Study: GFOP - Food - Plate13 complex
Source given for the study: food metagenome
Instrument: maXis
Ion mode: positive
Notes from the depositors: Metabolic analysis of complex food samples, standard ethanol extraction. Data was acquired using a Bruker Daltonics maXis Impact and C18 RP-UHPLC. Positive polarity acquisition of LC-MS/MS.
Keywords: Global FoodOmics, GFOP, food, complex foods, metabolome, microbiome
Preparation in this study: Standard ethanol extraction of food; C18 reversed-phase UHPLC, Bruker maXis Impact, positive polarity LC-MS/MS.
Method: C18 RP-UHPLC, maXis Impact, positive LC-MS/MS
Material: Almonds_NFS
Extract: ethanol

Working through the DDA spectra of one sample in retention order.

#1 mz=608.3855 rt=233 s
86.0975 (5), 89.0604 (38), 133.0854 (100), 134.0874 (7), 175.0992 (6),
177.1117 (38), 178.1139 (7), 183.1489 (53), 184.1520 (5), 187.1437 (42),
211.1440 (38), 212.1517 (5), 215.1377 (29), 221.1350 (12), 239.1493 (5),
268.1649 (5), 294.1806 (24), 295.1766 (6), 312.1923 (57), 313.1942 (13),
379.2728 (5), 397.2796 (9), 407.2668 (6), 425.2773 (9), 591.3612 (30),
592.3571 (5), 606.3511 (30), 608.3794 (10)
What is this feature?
[M+NH4]+ of C26H54O14: HO-PEG13-OH, OCCOCCOCCOCCOCCOCCOCCOCCOCCOCCOCCOCCOCCO. Estimated probability 1.00.
Peaks:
- m/z 608.3794 precursor
- m/z 592.3571 C25H54NO14+ (CH4 lost)
- m/z 591.3612 C26H55O14+ (NH3 lost)
- m/z 397.2796 C19H41O8+
- m/z 295.1766 C13H27O7+
- m/z 239.1493 C10H23O6+
- m/z 177.1117 C8H17O4+
- m/z 133.0854 C6H13O3+
- m/z 89.0604 C4H9O2+
Ranked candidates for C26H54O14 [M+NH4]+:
- HO-PEG13-OH, OCCOCCOCCOCCOCCOCCOCCOCCOCCOCCOCCOCCOCCO: 100%
- other: 0%

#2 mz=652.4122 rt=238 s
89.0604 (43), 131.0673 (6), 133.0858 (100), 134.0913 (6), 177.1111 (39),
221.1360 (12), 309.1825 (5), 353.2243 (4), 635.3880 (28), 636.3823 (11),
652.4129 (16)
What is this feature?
Tentative: HO-PEG14-OH (C28H58O15, [M+NH4]+), OCCOCCOCCOCCOCCOCCOCCOCCOCCOCCOCCOCCOCCOCCO, or a close isomer.
Peaks:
- m/z 652.4129 precursor
- m/z 635.3880 C28H59O15+ (NH3 lost)
- m/z 309.1825 C21H25O2+
- m/z 177.1111 C8H17O4+
- m/z 133.0858 C6H13O3+
- m/z 89.0604 C4H9O2+

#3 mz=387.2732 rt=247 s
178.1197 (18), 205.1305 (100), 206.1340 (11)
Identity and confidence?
The ion is C20H36N4NaO2+. Estimated probability 0.98.
Peaks:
- m/z 205.1305 C10H18N2NaO+ (C10H18N2O lost)
- m/z 178.1197 C9H17NNaO+

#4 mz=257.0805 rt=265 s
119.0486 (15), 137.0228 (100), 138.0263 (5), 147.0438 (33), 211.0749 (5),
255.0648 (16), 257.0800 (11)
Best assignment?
The ion is C15H13O4+. Class: Linear 1,3-diarylpropanoids. Estimated probability 1.00.
Peaks:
- m/z 257.0800 precursor
- m/z 211.0749 C14H11O2+ (CH2O2 lost)
- m/z 147.0438 C9H7O2+ (C6H6O2 lost)
- m/z 137.0228 C7H5O3+ (C8H8O lost)
- m/z 119.0486 C8H7O+ (C7H6O3 lost)

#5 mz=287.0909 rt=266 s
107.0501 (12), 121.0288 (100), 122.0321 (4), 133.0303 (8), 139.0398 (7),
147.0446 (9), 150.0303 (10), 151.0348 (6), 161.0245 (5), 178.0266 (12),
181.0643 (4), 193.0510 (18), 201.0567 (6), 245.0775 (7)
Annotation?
Putatively licochalcone B (C16H14O5, [M+H]+): c1(O)c(O)ccc(C=CC(=O)c2ccc(O)cc2)c1OC Stereochemistry is not determined. Class: Linear 1,3-diarylpropanoids.
Peaks:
- m/z 193.0510 C10H9O4+ (C6H6O lost)
- m/z 181.0643 C13H9O+ (C3H6O4 lost)
- m/z 161.0245 C9H5O3+ (C7H10O2 lost)
- m/z 147.0446 C9H7O2+ coumaroyl acylium
- m/z 139.0398 C7H7O3+ (C9H8O2 lost)
- m/z 121.0288 C7H5O2+ (C9H10O3 lost)
- m/z 107.0501 C7H7O+ (C9H8O4 lost)

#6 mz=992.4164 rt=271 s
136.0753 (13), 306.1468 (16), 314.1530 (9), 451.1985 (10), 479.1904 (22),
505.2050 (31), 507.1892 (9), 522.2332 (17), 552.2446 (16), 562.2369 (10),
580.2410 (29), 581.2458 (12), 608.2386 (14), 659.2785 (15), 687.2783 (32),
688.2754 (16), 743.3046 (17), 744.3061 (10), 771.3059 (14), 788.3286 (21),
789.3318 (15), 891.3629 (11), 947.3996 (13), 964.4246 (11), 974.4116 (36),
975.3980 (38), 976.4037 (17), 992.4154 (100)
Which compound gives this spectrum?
Formula only (level 4): C50H57N9O13, [M+H]+.
Peaks:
- m/z 992.4154 precursor
- m/z 974.4116 C50H56N9O12+ (H2O lost)
- m/z 964.4246 C49H58N9O12+ (CO lost)
- m/z 947.3996 C49H55N8O12+ (CH3NO lost)
- m/z 136.0753 C8H10NO+

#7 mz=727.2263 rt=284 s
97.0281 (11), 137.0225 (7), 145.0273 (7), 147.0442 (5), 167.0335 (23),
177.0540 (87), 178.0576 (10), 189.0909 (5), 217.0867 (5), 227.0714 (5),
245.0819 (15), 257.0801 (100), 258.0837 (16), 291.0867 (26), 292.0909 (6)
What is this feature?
The ion is C36H39O16+. Class: Flavonoids. Estimated probability 0.92.
Peaks:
- m/z 291.0867 C15H15O6+
- m/z 257.0801 C15H13O4+
- m/z 245.0819 C14H13O4+
- m/z 227.0714 C14H11O3+
- m/z 217.0867 C13H13O3+
- m/z 189.0909 C12H13O2+
- m/z 177.0540 C10H9O3+
- m/z 167.0335 C8H7O4+
- m/z 147.0442 C9H7O2+
- m/z 145.0273 C9H5O2+
- m/z 137.0225 C7H5O3+
- m/z 97.0281 C5H5O2+

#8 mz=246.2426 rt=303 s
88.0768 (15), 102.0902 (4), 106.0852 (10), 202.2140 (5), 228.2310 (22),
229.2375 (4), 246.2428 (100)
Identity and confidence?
The ion is C14H32NO2+. Estimated probability 1.00.
Peaks:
- m/z 246.2428 precursor
- m/z 228.2310 C14H30NO+ (H2O lost)

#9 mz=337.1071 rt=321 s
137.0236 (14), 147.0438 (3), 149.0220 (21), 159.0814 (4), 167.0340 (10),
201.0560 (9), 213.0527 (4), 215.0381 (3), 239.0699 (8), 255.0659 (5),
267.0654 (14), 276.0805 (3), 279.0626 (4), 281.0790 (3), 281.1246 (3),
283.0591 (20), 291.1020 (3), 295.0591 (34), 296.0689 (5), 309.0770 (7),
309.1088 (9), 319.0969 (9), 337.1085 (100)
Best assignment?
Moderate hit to Glabrone, CC1(C)C=Cc2c(ccc(-c3coc4cc(O)ccc4c3=O)c2O)O1; C20H16O5 as [M+H]+. The formula is firmer than the structure. (Phenylpropanoids and polyketides > Isoflavonoids).
Peaks:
- m/z 337.1085 precursor
- m/z 319.0969 C20H15O4+ (H2O lost)
- m/z 309.0770 C18H13O5+ (C2H4 lost)
- m/z 295.0591 C17H11O5+ (C3H6 lost)
- m/z 291.1020 C19H15O3+ (CH2O2 lost)
- m/z 283.0591 C16H11O5+ (C4H6 lost)
- m/z 281.0790 C17H13O4+ (C3H4O lost)
- m/z 279.0626 C17H11O4+ (C3H6O lost)
- m/z 267.0654 C16H11O4+ (C4H6O lost)
- m/z 255.0659 C15H11O4+ (C5H6O lost)
- m/z 239.0699 C15H11O3+ (C5H6O2 lost)
- m/z 201.0560 C12H9O3+ (C8H8O2 lost)
- m/z 159.0814 C11H11O+ (C9H6O4 lost)
- m/z 149.0220 C8H5O3+ (C12H12O2 lost)
- m/z 147.0438 C9H7O2+ (C11H10O3 lost)
- m/z 137.0236 C7H5O3+

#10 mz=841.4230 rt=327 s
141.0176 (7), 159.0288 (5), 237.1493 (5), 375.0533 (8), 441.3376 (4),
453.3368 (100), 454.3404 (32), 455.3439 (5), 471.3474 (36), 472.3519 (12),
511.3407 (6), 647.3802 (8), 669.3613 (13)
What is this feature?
C42H65O17+; most likely C42H64O17 as [M+H]+. No structure assigned. Class: Prenol lipids. Estimated probability 0.95.
Peaks:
- m/z 511.3407 C32H47O5+
- m/z 471.3474 C30H47O4+
- m/z 453.3368 C30H45O3+
- m/z 441.3376 C29H45O3+
- m/z 375.0533 C14H15O12+
- m/z 237.1493 C14H21O3+
- m/z 159.0288 C6H7O5+
- m/z 141.0176 C6H5O4+

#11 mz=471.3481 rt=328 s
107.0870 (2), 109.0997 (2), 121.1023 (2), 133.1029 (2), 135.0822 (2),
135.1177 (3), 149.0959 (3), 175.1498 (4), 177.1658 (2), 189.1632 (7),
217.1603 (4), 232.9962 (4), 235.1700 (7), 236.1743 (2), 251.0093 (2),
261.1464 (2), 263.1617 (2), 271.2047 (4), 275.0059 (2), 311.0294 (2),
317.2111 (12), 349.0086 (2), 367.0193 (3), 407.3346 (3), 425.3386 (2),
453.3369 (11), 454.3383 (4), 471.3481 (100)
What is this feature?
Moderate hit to enoxolone, CC1(C(=O)O)CCC2(C)CCC3(C)C(=CC(=O)C4C5(C)CCC(O)C(C)(C)C5CCC43C)C2C1; C30H46O4 as [M+H]+. The formula is firmer than the structure. Ambiguous: CC1(C(=O)O)CCC2(C)CCC3(C)C(=C2C1)CC(=O)C1C2(C)CCC(O)C(C)(C)C2CCC13C fits too. Possibly an in-source product of 10.
Peaks:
- m/z 471.3481 precursor
- m/z 453.3369 C30H45O3+ (H2O lost)
- m/z 425.3386 C29H45O2+ (CH2O2 lost)
- m/z 317.2111 C20H29O3+ (C10H18O lost)
- m/z 271.2047 C19H27O+
- m/z 263.1617 C16H23O3+
- m/z 235.1700 C15H23O2+
- m/z 217.1603 C15H21O+
- m/z 189.1632 C14H21+
- m/z 149.0959 C10H13O+
- m/z 135.1177 C10H15+
- m/z 121.1023 C9H13+
- m/z 109.0997 C8H13+

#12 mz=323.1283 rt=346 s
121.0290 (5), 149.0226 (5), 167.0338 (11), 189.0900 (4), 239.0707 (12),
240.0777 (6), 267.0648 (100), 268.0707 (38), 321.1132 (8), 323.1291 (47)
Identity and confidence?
Formula C20H18O4, ion [M+H]+. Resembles Licoflavone A (CC(C)=CCc1cc2c(=O)cc(-c3ccc(O)cc3)oc2cc1O) but not peak for peak; possibly an isomer. Compound class: Phenylpropanoids and polyketides > Flavonoids.
Peaks:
- m/z 323.1291 precursor
- m/z 267.0648 C16H11O4+ (C4H8 lost)
- m/z 239.0707 C15H11O3+ (C5H8O lost)
- m/z 167.0338 C8H7O4+ (C12H12 lost)
- m/z 149.0226 C8H5O3+ (C12H14O lost)
- m/z 121.0290 C7H5O2+

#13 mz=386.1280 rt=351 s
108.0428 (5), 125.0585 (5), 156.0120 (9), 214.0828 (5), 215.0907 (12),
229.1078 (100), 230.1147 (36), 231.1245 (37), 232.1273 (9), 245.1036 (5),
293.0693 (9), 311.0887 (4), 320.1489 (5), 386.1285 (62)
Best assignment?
C18H20N5O3S+; most likely C18H19N5O3S as [M+H]+. No structure assigned. Estimated probability 0.98.
Peaks:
- m/z 386.1285 precursor
- m/z 320.1489 C18H18N5O+ (H2O2S lost)
- m/z 245.1036 C12H13N4O2+ (C6H7NOS lost)
- m/z 231.1245 C12H15N4O+ (C6H5NO2S lost)
- m/z 229.1078 C12H13N4O+ (C6H7NO2S lost)
- m/z 215.0907 C11H11N4O+ (C7H9NO2S lost)
- m/z 156.0120 C6H6NO2S+
Ranked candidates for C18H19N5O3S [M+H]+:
- Nc1ccc(S(=O)(=O)Nc2nc3ccccc3nc2N2CCOCC2)cc1: 11%
- other: 89%

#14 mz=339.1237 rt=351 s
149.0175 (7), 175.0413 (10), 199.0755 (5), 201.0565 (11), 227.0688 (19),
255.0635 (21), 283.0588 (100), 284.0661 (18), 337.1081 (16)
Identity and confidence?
The ion is C20H19O5+. Estimated probability 1.00.
Peaks:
- m/z 283.0588 C16H11O5+ (C4H8 lost)
- m/z 255.0635 C15H11O4+ (C5H8O lost)
- m/z 227.0688 C14H11O3+ (C6H8O2 lost)
- m/z 199.0755 C13H11O2+ (C7H8O3 lost)

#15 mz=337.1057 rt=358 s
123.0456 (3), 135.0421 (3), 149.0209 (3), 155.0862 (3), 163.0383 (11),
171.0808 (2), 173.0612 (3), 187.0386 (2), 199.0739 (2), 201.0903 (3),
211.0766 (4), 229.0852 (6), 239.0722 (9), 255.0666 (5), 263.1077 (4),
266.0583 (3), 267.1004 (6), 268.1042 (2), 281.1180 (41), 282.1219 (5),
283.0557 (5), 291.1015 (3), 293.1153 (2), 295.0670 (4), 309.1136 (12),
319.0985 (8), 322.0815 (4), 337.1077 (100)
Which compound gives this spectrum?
The ion is C20H17O5+. Estimated probability 0.99.
Peaks:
- m/z 337.1077 precursor
- m/z 319.0985 C20H15O4+ (H2O lost)
- m/z 309.1136 C19H17O4+ (CO lost)
- m/z 293.1153 C19H17O3+ (CO2 lost)
- m/z 291.1015 C19H15O3+ (CH2O2 lost)
- m/z 281.1180 C18H17O3+ (C2O2 lost)
- m/z 267.1004 C17H15O3+ (C3H2O2 lost)
- m/z 263.1077 C18H15O2+ (C2H2O3 lost)
- m/z 255.0666 C15H11O4+ (C5H6O lost)
- m/z 239.0722 C15H11O3+ (C5H6O2 lost)
- m/z 229.0852 C14H13O3+ (C6H4O2 lost)
- m/z 211.0766 C14H11O2+ (C6H6O3 lost)
- m/z 201.0903 C13H13O2+ (C7H4O3 lost)
- m/z 199.0739 C13H11O2+ (C7H6O3 lost)
- m/z 187.0386 C11H7O3+ (C9H10O2 lost)
- m/z 171.0808 C12H11O+ (C8H6O4 lost)
- m/z 163.0383 C9H7O3+ (C11H10O2 lost)
- m/z 155.0862 C12H11+ (C8H6O5 lost)

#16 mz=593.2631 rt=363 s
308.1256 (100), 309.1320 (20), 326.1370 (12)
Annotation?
The ion is C34H38N2NaO6+. Estimated probability 0.96.

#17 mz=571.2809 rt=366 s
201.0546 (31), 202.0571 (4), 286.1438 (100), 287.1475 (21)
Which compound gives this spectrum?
The ion is C34H39N2O6+. Class: Benzodioxoles. Estimated probability 1.00.
Peaks:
- m/z 286.1438 C17H20NO3+
- m/z 201.0546 C12H9O3+

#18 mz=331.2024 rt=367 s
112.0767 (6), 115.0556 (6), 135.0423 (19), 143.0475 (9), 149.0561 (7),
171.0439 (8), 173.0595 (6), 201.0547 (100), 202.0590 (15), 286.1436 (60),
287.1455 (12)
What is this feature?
C19H27N2O3+; most likely C19H26N2O3 as [M+H]+. No structure assigned. Class: Benzodioxoles. Estimated probability 0.99.
Peaks:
- m/z 286.1436 C17H20NO3+ (C2H7N lost)
- m/z 201.0547 C12H9O3+ (C7H18N2 lost)
- m/z 173.0595 C11H9O2+ (C8H18N2O lost)
- m/z 171.0439 C11H7O2+ (C8H20N2O lost)
- m/z 112.0767 C6H10NO+

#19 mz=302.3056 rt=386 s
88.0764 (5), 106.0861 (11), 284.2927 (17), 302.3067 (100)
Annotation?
The ion is C18H40NO2+. Estimated probability 1.00.
Peaks:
- m/z 302.3067 precursor
- m/z 284.2927 C18H38NO+ (H2O lost)

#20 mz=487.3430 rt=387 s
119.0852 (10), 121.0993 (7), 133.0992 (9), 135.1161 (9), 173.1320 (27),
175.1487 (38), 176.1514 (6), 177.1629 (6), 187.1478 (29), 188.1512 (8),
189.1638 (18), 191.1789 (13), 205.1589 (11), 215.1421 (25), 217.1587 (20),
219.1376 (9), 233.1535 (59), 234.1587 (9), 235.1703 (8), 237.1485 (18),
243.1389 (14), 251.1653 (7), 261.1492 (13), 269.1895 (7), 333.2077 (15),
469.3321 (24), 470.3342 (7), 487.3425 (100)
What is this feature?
The ion is C30H47O5+. Class: Prenol lipids. Estimated probability 1.00.
Peaks:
- m/z 487.3425 precursor
- m/z 469.3321 C30H45O4+ (H2O lost)
- m/z 333.2077 C20H29O4+ (C10H18O lost)
- m/z 269.1895 C19H25O+
- m/z 261.1492 C16H21O3+
- m/z 251.1653 C15H23O3+
- m/z 243.1389 C16H19O2+
- m/z 237.1485 C14H21O3+
- m/z 235.1703 C15H23O2+
- m/z 233.1535 C15H21O2+
- m/z 219.1376 C14H19O2+
- m/z 217.1587 C15H21O+
- m/z 215.1421 C15H19O+
- m/z 205.1589 C14H21O+
- m/z 191.1789 C14H23+
- m/z 189.1638 C14H21+
- m/z 187.1478 C14H19+
- m/z 177.1629 C13H21+
- m/z 175.1487 C13H19+
- m/z 173.1320 C13H17+
- m/z 135.1161 C10H15+
- m/z 119.0852 C9H11+

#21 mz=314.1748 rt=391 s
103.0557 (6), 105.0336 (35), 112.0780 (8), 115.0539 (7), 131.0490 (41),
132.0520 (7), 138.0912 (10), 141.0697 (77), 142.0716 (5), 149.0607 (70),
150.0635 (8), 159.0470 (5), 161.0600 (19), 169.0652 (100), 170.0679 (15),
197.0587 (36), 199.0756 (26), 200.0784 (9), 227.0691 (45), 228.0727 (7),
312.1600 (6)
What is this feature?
The ion is C19H24NO3+. Class: Benzodioxoles. Estimated probability 1.00.
Peaks:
- m/z 227.0691 C14H11O3+ (C5H13N lost)
- m/z 199.0756 C13H11O2+ (C6H13NO lost)
- m/z 197.0587 C13H9O2+ (C6H15NO lost)
- m/z 169.0652 C12H9O+ (C7H15NO2 lost)
- m/z 161.0600 C10H9O2+ (C9H15NO lost)
- m/z 149.0607 C9H9O2+ (C10H15NO lost)
- m/z 141.0697 C11H9+ (C8H15NO3 lost)
- m/z 138.0912 C8H12NO+ (C11H12O2 lost)
- m/z 131.0490 C9H7O+ (C10H17NO2 lost)
- m/z 115.0539 C9H7+ (C10H17NO3 lost)
- m/z 105.0336 C7H5O+

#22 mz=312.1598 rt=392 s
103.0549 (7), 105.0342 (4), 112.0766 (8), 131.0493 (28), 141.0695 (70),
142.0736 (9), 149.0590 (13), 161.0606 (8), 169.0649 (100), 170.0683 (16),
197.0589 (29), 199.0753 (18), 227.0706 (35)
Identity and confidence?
The ion is C19H22NO3+. Estimated probability 1.00.
Peaks:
- m/z 227.0706 C14H11O3+ (C5H11N lost)
- m/z 199.0753 C13H11O2+ (C6H11NO lost)
- m/z 197.0589 C13H9O2+ (C6H13NO lost)
- m/z 169.0649 C12H9O+ (C7H13NO2 lost)
- m/z 161.0606 C10H9O2+ (C9H13NO lost)
- m/z 149.0590 C9H9O2+ (C10H13NO lost)
- m/z 141.0695 C11H9+ (C8H13NO3 lost)
- m/z 131.0493 C9H7O+ (C10H15NO2 lost)
- m/z 112.0766 C6H10NO+
- m/z 105.0342 C7H5O+
- m/z 103.0549 C8H7+
